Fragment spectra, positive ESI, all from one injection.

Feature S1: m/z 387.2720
205.131:100[C10H18N2NaO+] 178.119:22 206.134:11
Interpretation: Composition C20H36N4NaO2+; not identified further. Observed at 222 s.

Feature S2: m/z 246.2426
246.242:100[C14H32NO2+ (precursor)] 228.232:14[C14H30NO+ loss of H2O] 88.079:10 180.175:10[C12H22N+ loss of C2H10O2] 106.086:8 163.147:7 202.215:5[C12H28NO+ loss of C2H4O] 95.084:5[C7H11+] 102.093:5 107.087:5[C8H11+] 229.237:5
Interpretation: Composition C14H32NO2+; not identified further. Observed at 273 s.

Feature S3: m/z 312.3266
312.327:100[C20H42NO+ (precursor)] 102.091:12[C5H12NO+] 116.109:6 88.075:5[C4H10NO+] 268.304:5
Interpretation: Ion C20H42NO+, likely [M+H]+ of C20H41NO; structure open. Observed at 549 s.

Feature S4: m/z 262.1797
262.179:100[C16H24NO2+ (precursor)] 161.097:34[C11H13O+] 189.092:34[C12H13O2+ loss of C4H11N] 147.080:20[C10H11O+] 245.154:14[C16H21O2+ loss of NH3] 164.109:14 149.062:13 220.169:13[C14H22NO+ loss of C2H2O] 146.070:11 206.118:11[C12H16NO2+ loss of C4H8] 179.107:11[C11H15O2+ loss of C5H9N] 205.127:10 121.968:10 133.064:9[C9H9O+] 148.088:9[C10H12O+•] 165.112:8 122.062:8 105.071:8[C8H9+] 207.119:7 133.101:7[C10H13+] 165.091:6[C10H13O2+ loss of C6H11N] 121.067:6
Interpretation: Composition C16H24NO2+; not identified further. Observed at 727 s.

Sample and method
Source: Mus musculus
MS platform: impact
Study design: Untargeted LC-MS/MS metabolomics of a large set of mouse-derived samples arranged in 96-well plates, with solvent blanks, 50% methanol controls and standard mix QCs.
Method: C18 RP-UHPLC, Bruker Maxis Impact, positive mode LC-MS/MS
